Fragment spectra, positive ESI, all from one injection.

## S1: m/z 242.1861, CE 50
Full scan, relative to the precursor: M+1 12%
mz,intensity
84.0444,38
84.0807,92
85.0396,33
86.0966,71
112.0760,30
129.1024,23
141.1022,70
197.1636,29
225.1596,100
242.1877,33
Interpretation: C12H24N3O2+; most likely C12H23N3O2 as [M+H]+. No structure assigned. (p = 0.72). Retention 12.4 min.
Possible structures for C12H23N3O2 [M+H]+ (probability): 3-(4-aminobutyl)-6-(2-methylpropyl)piperazine-2,5-dione, CC(C)CC1NC(=O)C(CCCCN)NC1=O 34%; 3-(4-aminobutyl)-6-[(2S)-butan-2-yl]piperazine-2,5-dione, CCC(C)C1NC(=O)C(CCCCN)NC1=O (in silico) 12%; not listed 54%
Annotated peaks: 84.0444 = C4H6NO+ (C8H18N2O lost); 84.0807 = C5H10N+ (C7H14N2O2 lost); 85.0396 = C3H5N2O+ (C9H19NO lost); 86.0966 = C5H12N+ (C7H12N2O2 lost); 112.0760 = C6H10NO+ (C6H14N2O lost); 129.1024 = C6H13N2O+ (C6H11NO lost); 141.1022 = C7H13N2O+ (C5H11NO lost); 225.1596 = C12H21N2O2+ (NH3 lost); 242.1877 = C12H24N3O2+ precursor

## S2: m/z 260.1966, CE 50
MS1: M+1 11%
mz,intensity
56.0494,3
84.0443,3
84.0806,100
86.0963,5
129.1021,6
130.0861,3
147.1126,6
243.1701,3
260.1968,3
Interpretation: C12H25N3O3, seen as [M+H]+. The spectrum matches H-Lys-Leu-OH, CC(C)CC(NC(=O)C(N)CCCCN)C(=O)O (MSI level 2). No standard was run, so an isomer is possible. Belongs to Organic acids and derivatives > Carboxylic acids and derivatives. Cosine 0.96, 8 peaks. Retention 12.4 min.
Annotated peaks: 56.0494 = C3H6N+; 84.0806 = C5H10N+ (C7H16N2O3 lost); 86.0963 = C5H12N+ (C7H14N2O3 lost); 129.1021 = C6H13N2O+ (C6H13NO2 lost); 130.0861 = C6H12NO2+ (C6H14N2O lost); 147.1126 = C6H15N2O2+ (C6H11NO lost); 243.1701 = C12H23N2O3+ (NH3 lost); 260.1968 = C12H26N3O3+ precursor

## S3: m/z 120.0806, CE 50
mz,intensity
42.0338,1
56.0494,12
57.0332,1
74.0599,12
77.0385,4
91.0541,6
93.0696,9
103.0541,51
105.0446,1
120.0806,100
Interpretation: The ion is C8H10N+. Possibly formed in the source. (p = 1.00). Retention 12.4 min.
Annotated peaks: 56.0494 = C3H6N+ (C5H4 lost); 77.0385 = C6H5+ (C2H5N lost); 91.0541 = C7H7+ (CH3N lost); 93.0696 = C7H9+ (HCN lost); 103.0541 = C8H7+ (NH3 lost); 120.0806 = C8H10N+ precursor

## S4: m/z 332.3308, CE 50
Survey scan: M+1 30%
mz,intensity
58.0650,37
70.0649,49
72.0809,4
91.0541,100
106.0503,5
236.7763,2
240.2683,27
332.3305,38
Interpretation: The ion is C23H42N+. Class: Benzene and substituted derivatives. (p = 1.00). Retention 12.4 min.
Annotated peaks: 58.0650 = C3H8N+; 70.0649 = C4H8N+; 72.0809 = C4H10N+; 91.0541 = C7H7+; 240.2683 = C16H34N+ (C7H8 lost); 332.3305 = C23H42N+ precursor

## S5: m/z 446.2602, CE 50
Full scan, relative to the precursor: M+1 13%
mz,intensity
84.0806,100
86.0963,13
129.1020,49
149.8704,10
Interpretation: C19H36N5O7+; most likely C19H35N5O7 as [M+H]+. No structure assigned. (p = 0.97). Retention 12.4 min.
Annotated peaks: 84.0806 = C5H10N+; 86.0963 = C5H12N+; 129.1020 = C6H13N2O+

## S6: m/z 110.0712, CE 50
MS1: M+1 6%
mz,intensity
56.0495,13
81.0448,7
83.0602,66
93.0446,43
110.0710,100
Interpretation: The ion is C5H8N3+. Possibly formed in the source. (p = 1.00). Retention 12.4 min.
Annotated peaks: 56.0495 = C3H6N+ (C2H2N2 lost); 81.0448 = C4H5N2+ (CH3N lost); 83.0602 = C4H7N2+ (HCN lost); 93.0446 = C5H5N2+ (NH3 lost); 110.0710 = C5H8N3+ precursor

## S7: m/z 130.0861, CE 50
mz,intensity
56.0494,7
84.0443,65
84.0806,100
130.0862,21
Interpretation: The ion is C6H12NO2+. Class: Carboxylic acids and derivatives. Possibly formed in the source. (p = 1.00). Retention 12.4 min.
Annotated peaks: 56.0494 = C3H6N+ (C3H6O2 lost); 84.0443 = C4H6NO+ (C2H6O lost); 84.0806 = C5H10N+ (CH2O2 lost); 130.0862 = C6H12NO2+ precursor

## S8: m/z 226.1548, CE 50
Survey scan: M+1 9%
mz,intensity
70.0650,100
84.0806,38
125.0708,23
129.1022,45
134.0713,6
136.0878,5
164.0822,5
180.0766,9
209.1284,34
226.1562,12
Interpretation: The ion is C11H20N3O2+. Class: Carboxylic acids and derivatives. (p = 1.00). Retention 12.4 min.
Annotated peaks: 70.0650 = C4H8N+ (C7H12N2O2 lost); 84.0806 = C5H10N+ (C6H10N2O2 lost); 125.0708 = C6H9N2O+ (C5H11NO lost); 129.1022 = C6H13N2O+ (C5H7NO lost); 164.0822 = C8H10N3O+ (C3H10O lost); 209.1284 = C11H17N2O2+ (NH3 lost); 226.1562 = C11H20N3O2+ precursor

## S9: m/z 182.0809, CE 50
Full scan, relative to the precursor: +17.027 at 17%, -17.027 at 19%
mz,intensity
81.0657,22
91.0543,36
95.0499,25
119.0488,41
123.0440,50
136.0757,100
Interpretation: Putatively Tyrosine (C9H11NO3, [M+H]+): c1(O)ccc(CC(N)C(=O)O)cc1. Class: Carboxylic acids and derivatives. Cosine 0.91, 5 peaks. Retention 12.4 min.
Annotated peaks: 91.0543 = C7H7+ benzyl/tropylium; 95.0499 = C6H7O+ (*c1ccc(O)cc1); 119.0488 = C8H7O+ (CH5NO2 lost); 123.0440 = C7H7O2+ (C2H5NO lost); 136.0757 = C8H10NO+ tyrosine immonium

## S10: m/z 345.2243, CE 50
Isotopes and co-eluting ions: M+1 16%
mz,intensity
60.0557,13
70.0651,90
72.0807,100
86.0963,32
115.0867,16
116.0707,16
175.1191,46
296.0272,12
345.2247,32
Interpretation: C14H29N6O4+; most likely C14H28N6O4 as [M+H]+. No structure assigned. Class: Polypeptides. (p = 0.98). Retention 12.4 min.
Annotated peaks: 70.0651 = C4H8N+; 72.0807 = C4H10N+; 86.0963 = C5H12N+; 115.0867 = C5H11N2O+; 116.0707 = C5H10NO2+; 175.1191 = C6H15N4O2+ (C8H14N2O2 lost); 345.2247 = C14H29N6O4+ precursor

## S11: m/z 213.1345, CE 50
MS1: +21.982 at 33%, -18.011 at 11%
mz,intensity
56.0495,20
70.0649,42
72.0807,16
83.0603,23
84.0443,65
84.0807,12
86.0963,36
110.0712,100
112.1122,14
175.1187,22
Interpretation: C9H17N4O2+; most likely C9H16N4O2 as [M+H]+. No structure assigned. Class: Carboxylic acids and derivatives. (p = 0.91). Retention 12.4 min.
Possible structures for C9H16N4O2 [M+H]+ (probability): 3-aminopropyl (2S)-2-amino-3-(1H-imidazol-5-yl)propanoate, NCCCOC(=O)C(N)Cc1cnc[nH]1 13%; NC(Cc1cnc[nH]1)C(=O)NCCCO (in silico) 6%; not listed 81%
Annotated peaks: 56.0495 = C3H6N+ (C6H11N3O2 lost); 70.0649 = C4H8N+ (C5H9N3O2 lost); 72.0807 = C4H10N+ (C5H7N3O2 lost); 83.0603 = C4H7N2+ (C5H10N2O2 lost); 84.0443 = C4H6NO+ (C5H11N3O lost); 84.0807 = C5H10N+ (C4H7N3O2 lost); 86.0963 = C5H12N+ (C4H5N3O2 lost); 110.0712 = C5H8N3+ (C4H9NO2 lost); 112.1122 = C7H14N+ (C2H3N3O2 lost); 175.1187 = C6H15N4O2+ (C3H2 lost)

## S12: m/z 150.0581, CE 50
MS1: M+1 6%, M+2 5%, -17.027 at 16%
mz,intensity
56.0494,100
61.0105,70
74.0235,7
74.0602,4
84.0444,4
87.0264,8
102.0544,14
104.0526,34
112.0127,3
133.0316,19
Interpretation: [M+H]+, C5H11NO2S, C(=O)(O)C(N)CCSC, Methionine [level 2] A positional isomer or stereoisomer could give the same spectrum. Belongs to Carboxylic acids and derivatives. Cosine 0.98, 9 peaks. Retention 12.4 min.
Annotated peaks: 56.0494 = C3H6N+ (C2H6O2S lost); 61.0105 = C2H5S+ (C3H7NO2 lost); 74.0235 = C2H4NO2+ (C3H8S lost); 74.0602 = C3H8NO+ (C2H4OS lost); 84.0444 = C4H6NO+ (CH6OS lost); 87.0264 = C4H7S+ (CH5NO2 lost); 102.0544 = C4H8NO2+ (CH4S lost); 104.0526 = C4H10NS+ (CH2O2 lost); 133.0316 = C5H9O2S+ (NH3 lost)

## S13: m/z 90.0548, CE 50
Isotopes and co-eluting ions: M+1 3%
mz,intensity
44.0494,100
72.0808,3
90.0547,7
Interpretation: The ion is C3H8NO2+. (p = 1.00). Retention 12.4 min.
Annotated peaks: 44.0494 = C2H6N+ (CH2O2 lost); 90.0547 = C3H8NO2+ precursor

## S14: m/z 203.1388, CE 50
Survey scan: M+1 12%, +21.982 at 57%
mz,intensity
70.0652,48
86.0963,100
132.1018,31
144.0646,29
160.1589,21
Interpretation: C9H19N2O3+; most likely C9H18N2O3 as [M+H]+. No structure assigned. Class: Carboxylic acids and derivatives. (p = 0.91). Retention 12.4 min.
Possible structures for C9H18N2O3 [M+H]+ (probability): Ala-Ile, CCC(C)C(NC(=O)C(C)N)C(=O)O 42%; Leu-ala, CC(C)CC(N)C(=O)NC(C)C(=O)O 4%; not listed 54%
Annotated peaks: 70.0652 = C4H8N+ (C5H11NO3 lost); 86.0963 = C5H12N+ (C4H7NO3 lost); 132.1018 = C6H14NO2+ (C3H5NO lost); 144.0646 = C6H10NO3+ (C3H9N lost)

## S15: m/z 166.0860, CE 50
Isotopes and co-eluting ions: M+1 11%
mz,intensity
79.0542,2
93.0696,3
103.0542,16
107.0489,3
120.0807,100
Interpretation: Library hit: Phenylalanine; C9H11NO2; [M+H]+; NC(Cc1ccccc1)C(=O)O. No standard was run, so an isomer is possible. Class: Organic acids and derivatives / Carboxylic acids and derivatives. Retention 12.4 min.
Annotated peaks: 79.0542 = C6H7+ (C3H5NO2 lost); 93.0696 = C7H9+ (C2H3NO2 lost); 103.0542 = C8H7+ (CH5NO2 lost); 107.0489 = C7H7O+ (C2H5NO lost); 120.0807 = C8H10N+ (CH2O2 lost)

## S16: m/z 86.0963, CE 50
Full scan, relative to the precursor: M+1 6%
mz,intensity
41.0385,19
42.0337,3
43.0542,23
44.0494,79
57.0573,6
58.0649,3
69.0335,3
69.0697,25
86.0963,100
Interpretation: The ion is C5H12N+. (p = 1.00). Retention 12.4 min.
Annotated peaks: 41.0385 = C3H5+ (C2H7N lost); 42.0337 = C2H4N+ (C3H8 lost); 43.0542 = C3H7+ (C2H5N lost); 44.0494 = C2H6N+ (C3H6 lost); 69.0697 = C5H9+ (NH3 lost); 86.0963 = C5H12N+ precursor

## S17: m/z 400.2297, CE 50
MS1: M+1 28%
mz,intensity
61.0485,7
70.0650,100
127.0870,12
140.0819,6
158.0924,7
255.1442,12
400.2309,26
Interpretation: C16H30N7O5+; most likely C16H29N7O5 as [M+H]+. No structure assigned. Class: Polypeptides. (p = 0.98). Retention 12.4 min.
Annotated peaks: 70.0650 = C4H8N+; 127.0870 = C6H11N2O+; 140.0819 = C6H10N3O+; 158.0924 = C6H12N3O2+; 255.1442 = C11H19N4O3+ (C5H11N3O2 lost); 400.2309 = C16H30N7O5+ precursor

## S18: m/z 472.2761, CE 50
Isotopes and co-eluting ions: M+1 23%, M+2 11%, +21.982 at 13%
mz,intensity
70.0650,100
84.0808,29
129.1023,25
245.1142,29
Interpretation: The ion is C21H38N5O7+. (p = 1.00). Retention 12.4 min.
Annotated peaks: 70.0650 = C4H8N+; 84.0808 = C5H10N+; 129.1023 = C6H13N2O+

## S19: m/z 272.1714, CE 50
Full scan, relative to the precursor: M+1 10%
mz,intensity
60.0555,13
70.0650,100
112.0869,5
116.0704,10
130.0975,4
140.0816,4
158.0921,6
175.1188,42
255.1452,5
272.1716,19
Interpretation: C11H22N5O3+; most likely C11H21N5O3 as [M+H]+. No structure assigned. Class: Carboxylic acids and derivatives. (p = 0.98). Retention 12.5 min.
Possible structures for C11H21N5O3 [M+H]+ (probability): NC(N)=NCCCC(N)C(=O)N1CCCC1C(=O)O 40%; Prolylarginine, N=C(N)NCCCC(NC(=O)C1CCCN1)C(=O)O 7%; not listed 53%
Annotated peaks: 70.0650 = C4H8N+; 112.0869 = C5H10N3+ (C6H12N2O3 lost); 116.0704 = C5H10NO2+ (C6H12N4O lost); 140.0816 = C6H10N3O+ (C5H12N2O2 lost); 158.0921 = C6H12N3O2+ (C5H10N2O lost); 175.1188 = C6H15N4O2+ (C5H7NO lost); 255.1452 = C11H19N4O3+ (NH3 lost); 272.1716 = C11H22N5O3+ precursor

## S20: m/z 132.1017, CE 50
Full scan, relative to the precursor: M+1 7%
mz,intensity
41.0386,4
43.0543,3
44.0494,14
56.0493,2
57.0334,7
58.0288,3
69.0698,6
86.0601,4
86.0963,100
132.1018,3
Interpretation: Tentative: Leucine (C6H13NO2, [M+H]+), C(C(C)C)C(N)C(=O)O, or a close isomer. Alternative with the same formula: Norleucine (CCCCC(N)C(=O)O). Class: Organic acids and derivatives > Carboxylic acids and derivatives. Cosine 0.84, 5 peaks. Co-elutes with S14, which gives this ion as a fragment: possibly formed in the source. Retention 12.5 min.
Annotated peaks: 41.0386 = C3H5+ (C3H9NO2 lost); 43.0543 = C3H7+ (C3H7NO2 lost); 44.0494 = C2H6N+ (C4H8O2 lost); 69.0698 = C5H9+ (CH5NO2 lost); 86.0963 = C5H12N+ (CH2O2 lost); 132.1018 = C6H14NO2+ precursor

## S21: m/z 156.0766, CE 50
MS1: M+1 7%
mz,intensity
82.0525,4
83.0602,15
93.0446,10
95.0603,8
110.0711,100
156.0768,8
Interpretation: histidine, C6H9N3O2, [M+H]+, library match (level 2). SMILES NC(Cc1cnc[nH]1)C(=O)O. Class: Organic acids and derivatives > Carboxylic acids and derivatives. Retention 12.5 min.
Annotated peaks: 83.0602 = C4H7N2+ (*Cc1cnc[nH]1); 93.0446 = C5H5N2+ (CH5NO2 lost); 95.0603 = C5H7N2+ (CH3NO2 lost); 110.0711 = C5H8N3+ histidine immonium; 156.0768 = C6H10N3O2+ precursor

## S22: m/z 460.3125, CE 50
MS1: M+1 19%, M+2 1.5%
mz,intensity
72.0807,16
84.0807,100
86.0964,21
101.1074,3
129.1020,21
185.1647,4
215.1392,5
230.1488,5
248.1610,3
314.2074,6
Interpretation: C21H42N5O6+; most likely C21H41N5O6 as [M+H]+. No structure assigned. Class: Polypeptides. (p = 0.97). Retention 12.5 min.
Annotated peaks: 72.0807 = C4H10N+; 84.0807 = C5H10N+; 86.0964 = C5H12N+; 129.1020 = C6H13N2O+; 185.1647 = C10H21N2O+; 215.1392 = C10H19N2O3+; 230.1488 = C10H20N3O3+; 314.2074 = C15H28N3O4+ (C6H14N2O2 lost)

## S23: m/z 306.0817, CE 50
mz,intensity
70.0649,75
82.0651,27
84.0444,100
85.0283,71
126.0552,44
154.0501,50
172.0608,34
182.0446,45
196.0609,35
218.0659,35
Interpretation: C11H16NO9+; most likely C11H15NO9 as [M+H]+. No structure assigned. Class: Carboxylic acids and derivatives. (p = 0.96). Retention 12.5 min.
Annotated peaks: 70.0649 = C4H8N+; 82.0651 = C5H8N+; 84.0444 = C4H6NO+; 85.0283 = C4H5O2+; 126.0552 = C6H8NO2+ (C5H8O7 lost); 154.0501 = C7H8NO3+ (C4H8O6 lost); 172.0608 = C7H10NO4+ (C4H6O5 lost); 182.0446 = C8H8NO4+ (C3H8O5 lost); 196.0609 = C9H10NO4+ (C2H6O5 lost); 218.0659 = C8H12NO6+ (C3H4O3 lost)

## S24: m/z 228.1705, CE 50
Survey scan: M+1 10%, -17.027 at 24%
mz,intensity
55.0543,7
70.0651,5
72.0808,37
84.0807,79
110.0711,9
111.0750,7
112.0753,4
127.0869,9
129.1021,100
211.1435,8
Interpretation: The ion is C11H22N3O2+. Class: Carboxylic acids and derivatives. (p = 0.98). Retention 12.5 min.
Annotated peaks: 55.0543 = C4H7+ (C7H15N3O2 lost); 70.0651 = C4H8N+ (C7H14N2O2 lost); 72.0808 = C4H10N+ (C7H12N2O2 lost); 84.0807 = C5H10N+ (C6H12N2O2 lost); 110.0711 = C5H8N3+ (C6H14O2 lost); 127.0869 = C6H11N2O+ (C5H11NO lost); 129.1021 = C6H13N2O+ (C5H9NO lost); 211.1435 = C11H19N2O2+ (NH3 lost)

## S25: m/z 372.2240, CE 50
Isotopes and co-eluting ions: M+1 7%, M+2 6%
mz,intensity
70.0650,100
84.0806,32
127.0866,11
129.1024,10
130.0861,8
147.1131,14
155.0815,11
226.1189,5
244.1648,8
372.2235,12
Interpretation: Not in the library, but it fragments like alanylprolyllysine (CC(N)C(=O)N1CCCC1C(=O)NC(CCCCN)C(=O)O) offset by +57.0215 = +C2H3NO. That gives C16H29N5O5 ([M+H]+). Treat the relationship as a lead only. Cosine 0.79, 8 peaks. Retention 12.5 min.
Annotated peaks: 70.0650 = C4H8N+; 84.0806 = C5H10N+; 127.0866 = C6H11N2O+; 129.1024 = C6H13N2O+; 130.0861 = C6H12NO2+; 147.1131 = C6H15N2O2+; 155.0815 = C7H11N2O2+; 226.1189 = C10H16N3O3+ (C6H14N2O2 lost); 244.1648 = C11H22N3O3+ (C5H8N2O2 lost); 372.2235 = C16H30N5O5+ precursor

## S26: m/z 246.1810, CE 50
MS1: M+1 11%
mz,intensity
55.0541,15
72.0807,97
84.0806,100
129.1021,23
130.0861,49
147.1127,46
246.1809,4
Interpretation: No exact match. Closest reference: Lysyl-Isoleucine, CCC(C)C(NC(=O)C(N)CCCCN)C(=O)O ([M+H]+ 260.1969), shifted by -14.0157 (-CH2). Ion C11H24N3O3+, neutral C11H23N3O3. Suggests one CH2 fewer (demethylated form or lower homolog). The formula is firmer than the structure. Retention 12.5 min.
Annotated peaks: 55.0541 = C4H7+ (C7H17N3O3 lost); 72.0807 = C4H10N+ (C7H14N2O3 lost); 84.0806 = C5H10N+ (C6H14N2O3 lost); 129.1021 = C6H13N2O+ (C5H11NO2 lost); 130.0861 = C6H12NO2+ (C5H12N2O lost); 147.1127 = C6H15N2O2+ (C5H9NO lost); 246.1809 = C11H24N3O3+ precursor

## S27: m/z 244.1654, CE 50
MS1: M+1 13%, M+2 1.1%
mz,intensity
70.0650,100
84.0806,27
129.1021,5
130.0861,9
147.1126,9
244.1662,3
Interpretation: The ion is C11H22N3O3+. Class: Carboxylic acids and derivatives. (p = 1.00). Retention 12.5 min.
Annotated peaks: 70.0650 = C4H8N+ (C7H14N2O3 lost); 84.0806 = C5H10N+ (C6H12N2O3 lost); 129.1021 = C6H13N2O+ (C5H9NO2 lost); 130.0861 = C6H12NO2+ (C5H10N2O lost); 147.1126 = C6H15N2O2+ (C5H7NO lost); 244.1662 = C11H22N3O3+ precursor

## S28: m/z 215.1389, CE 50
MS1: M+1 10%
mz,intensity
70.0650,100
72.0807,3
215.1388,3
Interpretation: The ion is C10H19N2O3+. Class: Carboxylic acids and derivatives. Possibly formed in the source. (p = 1.00). Retention 12.5 min.
Annotated peaks: 70.0650 = C4H8N+ (C6H11NO3 lost); 215.1388 = C10H19N2O3+ precursor

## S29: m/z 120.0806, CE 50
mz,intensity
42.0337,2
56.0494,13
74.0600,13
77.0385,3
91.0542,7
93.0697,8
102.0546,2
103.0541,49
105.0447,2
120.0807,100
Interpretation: The ion is C8H10N+. Possibly formed in the source. (p = 1.00). Retention 12.5 min.
Annotated peaks: 42.0337 = C2H4N+ (C6H6 lost); 56.0494 = C3H6N+ (C5H4 lost); 77.0385 = C6H5+ (C2H5N lost); 91.0542 = C7H7+ (CH3N lost); 93.0697 = C7H9+ (HCN lost); 103.0541 = C8H7+ (NH3 lost); 120.0807 = C8H10N+ precursor

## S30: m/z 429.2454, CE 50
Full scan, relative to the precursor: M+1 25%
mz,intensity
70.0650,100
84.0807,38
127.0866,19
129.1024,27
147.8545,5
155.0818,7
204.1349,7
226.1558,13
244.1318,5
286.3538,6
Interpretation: C18H33N6O6+; most likely C18H32N6O6 as [M+H]+. No structure assigned. Class: Polypeptides. (p = 0.99). Retention 12.5 min.
Annotated peaks: 70.0650 = C4H8N+; 84.0807 = C5H10N+; 127.0866 = C6H11N2O+; 129.1024 = C6H13N2O+; 155.0818 = C7H11N2O2+; 204.1349 = C8H18N3O3+

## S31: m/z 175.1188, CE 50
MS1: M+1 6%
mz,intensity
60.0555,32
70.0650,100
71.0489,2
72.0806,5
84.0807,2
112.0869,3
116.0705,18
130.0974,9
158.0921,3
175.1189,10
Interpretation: Level 2: Arginine | C6H14N4O2 | [M+H]+ | N=C(N)NCCCC(N)C(=O)O Isomers are not excluded. Compound class: Organic acids and derivatives / Carboxylic acids and derivatives. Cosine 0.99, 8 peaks. Retention 12.5 min.
Annotated peaks: 70.0650 = C4H8N+ (C2H7N3O2 lost); 71.0489 = C4H7O+ (C2H8N4O lost); 72.0806 = C4H10N+ (C2H5N3O2 lost); 112.0869 = C5H10N3+ (CH5NO2 lost); 116.0705 = C5H10NO2+ (*CCCC(N)C(=O)O); 130.0974 = C5H12N3O+ (CH3NO lost); 158.0921 = C6H12N3O2+ (NH3 lost); 175.1189 = C6H15N4O2+ precursor

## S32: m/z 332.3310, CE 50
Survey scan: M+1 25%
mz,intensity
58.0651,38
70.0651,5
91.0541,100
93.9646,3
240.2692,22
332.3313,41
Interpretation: [M]+ of C23H42N: Benzyl-dimethyl-tetradecylammonium, CCCCCCCCCCCCCC[N+](C)(C)Cc1ccccc1, or an isomer much like it. Class: Benzene and substituted derivatives. (p = 0.96). Retention 12.5 min.
Possible structures for C23H42N [M]+ (probability): Benzyl-dimethyl-tetradecylammonium, CCCCCCCCCCCCCC[N+](C)(C)Cc1ccccc1 96%; not listed 4%
Annotated peaks: 58.0651 = C3H8N+; 70.0651 = C4H8N+; 91.0541 = C7H7+; 240.2692 = C16H34N+ (C7H8 lost); 332.3313 = C23H42N+ precursor

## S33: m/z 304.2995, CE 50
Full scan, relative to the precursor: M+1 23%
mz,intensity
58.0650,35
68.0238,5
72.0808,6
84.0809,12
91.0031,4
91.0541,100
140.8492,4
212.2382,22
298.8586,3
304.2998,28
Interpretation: [M]+ of C21H38N: Benzododecinium, CCCCCCCCCCCC[N+](C)(C)Cc1ccccc1, or an isomer much like it. Class: Benzene and substituted derivatives. (p = 0.95). Retention 12.5 min.
Possible structures for C21H38N [M]+ (probability): Benzododecinium, CCCCCCCCCCCC[N+](C)(C)Cc1ccccc1 95%; not listed 5%
Annotated peaks: 58.0650 = C3H8N+; 72.0808 = C4H10N+; 84.0809 = C5H10N+; 91.0541 = C7H7+; 304.2998 = C21H38N+ precursor

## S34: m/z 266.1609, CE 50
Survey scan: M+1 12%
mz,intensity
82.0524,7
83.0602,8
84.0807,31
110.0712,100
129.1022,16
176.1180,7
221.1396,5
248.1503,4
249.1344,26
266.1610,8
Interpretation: The ion is C12H20N5O2+. Class: Carboxylic acids and derivatives. (p = 0.95). Retention 12.5 min.
Annotated peaks: 83.0602 = C4H7N2+ (C8H13N3O2 lost); 84.0807 = C5H10N+ (C7H10N4O2 lost); 110.0712 = C5H8N3+ (C7H12N2O2 lost); 129.1022 = C6H13N2O+ (C6H7N3O lost); 176.1180 = C10H14N3+ (C2H6N2O2 lost); 248.1503 = C12H18N5O+ (H2O lost); 249.1344 = C12H17N4O2+ (NH3 lost); 266.1610 = C12H20N5O2+ precursor

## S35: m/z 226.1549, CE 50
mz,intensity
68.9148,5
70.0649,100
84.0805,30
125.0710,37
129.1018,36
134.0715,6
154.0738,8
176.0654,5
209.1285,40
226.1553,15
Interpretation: The ion is C11H20N3O2+. Class: Carboxylic acids and derivatives. (p = 1.00). Retention 12.5 min.
Annotated peaks: 70.0649 = C4H8N+ (C7H12N2O2 lost); 84.0805 = C5H10N+ (C6H10N2O2 lost); 125.0710 = C6H9N2O+ (C5H11NO lost); 129.1018 = C6H13N2O+ (C5H7NO lost); 209.1285 = C11H17N2O2+ (NH3 lost); 226.1553 = C11H20N3O2+ precursor

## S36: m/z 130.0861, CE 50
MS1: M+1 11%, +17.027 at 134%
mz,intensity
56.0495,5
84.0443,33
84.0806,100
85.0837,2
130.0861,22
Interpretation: The ion is C6H12NO2+. Class: Carboxylic acids and derivatives. Possibly formed in the source. (p = 1.00). Retention 12.5 min.
Annotated peaks: 56.0495 = C3H6N+ (C3H6O2 lost); 84.0443 = C4H6NO+ (C2H6O lost); 84.0806 = C5H10N+ (CH2O2 lost); 130.0861 = C6H12NO2+ precursor

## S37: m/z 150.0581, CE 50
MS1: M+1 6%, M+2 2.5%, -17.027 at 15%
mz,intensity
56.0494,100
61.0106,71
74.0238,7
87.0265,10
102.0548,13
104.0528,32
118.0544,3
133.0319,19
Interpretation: Putatively Methionine (C5H11NO2S, [M+H]+): CSCCC(N)C(=O)O Isomers are not excluded. Compound class: Organic acids and derivatives > Carboxylic acids and derivatives. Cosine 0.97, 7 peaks. Retention 12.5 min.
Annotated peaks: 56.0494 = C3H6N+ (C2H6O2S lost); 61.0106 = C2H5S+ (C3H7NO2 lost); 74.0238 = C2H4NO2+ (C3H8S lost); 87.0265 = C4H7S+ (CH5NO2 lost); 102.0548 = C4H8NO2+ (CH4S lost); 104.0528 = C4H10NS+ (CH2O2 lost); 133.0319 = C5H9O2S+ (NH3 lost)

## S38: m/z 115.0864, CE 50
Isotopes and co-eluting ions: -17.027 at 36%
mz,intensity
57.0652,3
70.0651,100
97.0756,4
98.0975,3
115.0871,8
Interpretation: The ion is C5H11N2O+. Class: Carboxylic acids and derivatives. Possibly formed in the source. (p = 1.00). Retention 12.5 min.
Annotated peaks: 70.0651 = C4H8N+ (CH3NO lost); 115.0871 = C5H11N2O+ precursor

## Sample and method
Organism: Escherichia coli
Acquired on: Thermo Orbitrap Exploris 240
Strain: clinical isolate
Treatment: untreated growth control
Material: culture supernatant
Time: 4 h
Project: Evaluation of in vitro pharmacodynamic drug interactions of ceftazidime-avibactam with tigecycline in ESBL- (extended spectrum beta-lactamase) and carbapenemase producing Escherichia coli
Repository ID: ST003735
